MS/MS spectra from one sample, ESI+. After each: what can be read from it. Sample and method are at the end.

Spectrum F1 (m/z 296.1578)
strong (>30%): 296.158 [precursor] 197.090 [C7H14N2NaO3+ (C5H9NO lost)]
medium (5-30%): 140.068 [C5H11NNaO2+] 130.087 [C6H12NO2+] 129.102 [C6H13N2O+] 120.081 [C8H10N+] 110.071 [C5H8N3+] 86.097 [C5H12N+] 84.081 [C5H10N+] 84.045 [C4H6NO+] 72.081 [C4H10N+] 70.066 [C4H8N+]
weak (<5%): 209.171 194.038 147.113 [C6H15N2O2+] 136.075 [C8H10NO+] 121.084 119.049 [C8H7O+] 88.022 79.014 60.045 [C2H6NO+] 56.050 [C3H6N+]
Ion C12H23N3NaO4+, likely [M+Na]+ of C12H23N3O4; structure open. This ion alone may not settle the call. Confidence 0.90. It comes off at 0.7 min.

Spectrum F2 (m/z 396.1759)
strong (>30%): 120.081 [C8H10N+] 72.081 [C4H10N+]
medium (5-30%): 277.118 [C14H17N2O4+] 249.124 [C13H17N2O3+] 231.097 [C9H15N2O5+] 215.104 [C9H15N2O4+] 213.088 187.108 [C8H15N2O3+] 182.081 [C9H12NO3+] 169.097 [C8H13N2O2+] 136.076 [C8H10NO+] 129.102 [C6H13N2O+] 102.055 [C4H8NO2+] 86.097 [C5H12N+] 84.081 [C5H10N+] 84.045 [C4H6NO+] 74.060 [C3H8NO+] 70.066 [C4H8N+]
weak (<5%): 237.123 186.091 185.056 166.086 165.055 126.055 121.084 88.039
Ion C18H26N3O7+, likely [M+H]+ of C18H25N3O7; structure open. Likely class: Polypeptides. Confidence 0.96. It comes off at 1.2 min.
Structure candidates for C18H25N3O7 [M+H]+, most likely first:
Val-Asp-Tyr, CC(C)C(N)C(=O)NC(CC(=O)O)C(=O)NC(Cc1ccc(O)cc1)C(=O)O: 0.49
none of these: 0.51

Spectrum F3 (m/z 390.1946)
strong (>30%): 390.195 [precursor] 372.184 [C18H30NO5S+ (H2O lost)] 298.147 [C15H24NO3S+ (C3H8O3 lost)] 294.206 [C17H28NO3+ (CH4O3S lost)] 270.152 [C14H24NO2S+] 252.142 [C14H22NOS+] 177.128 [C12H17O+] 132.012 [C4H6NO2S+] 122.027 [C3H8NO2S+] 97.011 [C5H5S+] 93.070 [C7H9+] 81.070 [C6H9+]
medium (5-30%): 316.156 314.142 [C15H24NO4S+ (C3H8O2 lost)] 269.175 [C15H25O4+] 238.180 [C14H24NO2+] 220.170 [C14H22NO+] 209.100 [C12H17OS+] 194.154 [C12H20NO+] 159.117 [C12H15+] 157.101 [C12H13+] 149.133 [C11H17+] 147.117 [C11H15+] 133.101 [C10H13+] 131.086 [C10H11+] 110.072 107.086 [C8H11+] 91.054 [C7H7+] 88.039 [C3H6NO2+] 86.097 [C5H12N+] 86.006 [C3H4NS+] 79.054 [C6H7+] 76.022 [C2H6NS+] 70.065 [C4H8N+] 67.055 [C5H7+] 56.050 [C3H6N+]
Best ion formula, uncertain: C18H32NO6S+. Confidence 0.66. It comes off at 3.5 min.

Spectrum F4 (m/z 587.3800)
strong (>30%): 129.102 [C6H13N2O+] 86.097 [C5H12N+] 72.081 [C4H10N+] 70.065 [C4H8N+]
medium (5-30%): 587.372 501.011 422.805 296.144 [C22H18N+] 201.124 [C9H17N2O3+] 172.037 159.091 [C10H11N2+] 136.076 [C8H10NO+] 120.081 [C8H10N+] 110.072 [C5H8N3+] 84.081 [C5H10N+] 84.045 [C4H6NO+] 56.050 [C3H6N+]
weak (<5%): 74.061 [C3H8NO+]
The ion is C32H51N4O6+. This ion alone may not settle the call. Confidence 0.97. It comes off at 4.0 min.

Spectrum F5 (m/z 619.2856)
strong (>30%): 283.019 [C6H13NaO9P+]
medium (5-30%): 619.284 [precursor] 337.274 [C21H37O3+] 203.053 [C6H12NaO6+] 95.086 [C7H11+] 81.070 [C6H9+] 69.070 [C5H9+] 67.055 [C5H7+]
weak (<5%): 284.022 265.009 109.101 97.101 93.070 83.086 55.055
Lipid LPI 18:2 (C27H49O12P, [M+Na]+); chains and positions are not fixed. Confidence 0.91. It comes off at 5.8 min.

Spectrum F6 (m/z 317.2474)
strong (>30%): 317.248 [precursor] 285.221 [C20H29O+ (CH4O lost)] 131.086 [C10H11+] 105.070 [C8H9+]
medium (5-30%): 267.211 [C20H27+ (CH6O2 lost)] 243.210 [C18H27+ (C3H6O2 lost)] 241.195 215.144 [C15H19O+] 201.164 [C15H21+] 201.128 [C14H17O+] 187.112 [C13H15O+] 183.117 173.133 [C13H17+] 171.117 [C13H15+] 169.102 [C13H13+] 161.132 [C12H17+] 159.117 [C12H15+] 157.101 [C12H13+] 155.086 [C12H11+] 149.096 [C10H13O+] 147.117 [C11H15+] 145.102 [C11H13+] 141.070 [C11H9+] 133.102 [C10H13+] 129.070 [C10H9+] 121.101 [C9H13+] 119.086 [C9H11+] 117.070 [C9H9+] 107.085 [C8H11+] 95.086 [C7H11+] 93.070 [C7H9+] 91.054 [C7H7+] 81.070 [C6H9+] 79.055 [C6H7+] 67.055 [C5H7+] 55.055 [C4H7+]
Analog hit: FA 20:4;O | [M+H-H2O]+ | delta +14.0157 | +CH2. That gives C21H33O2+. Suggests one more CH2 (methylated form or homolog). The formula is firmer than the structure. It comes off at 7.4 min.

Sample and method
Species: Mus musculus
Mass spectrometer: Q Exactive
Preparation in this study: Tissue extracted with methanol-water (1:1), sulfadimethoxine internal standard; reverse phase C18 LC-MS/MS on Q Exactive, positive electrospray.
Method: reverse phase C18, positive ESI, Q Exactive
Extract: methanol-water (1:1)
Data set: ABX 3D Mouse Plates 1-16
Keywords: 3DMouse
Repository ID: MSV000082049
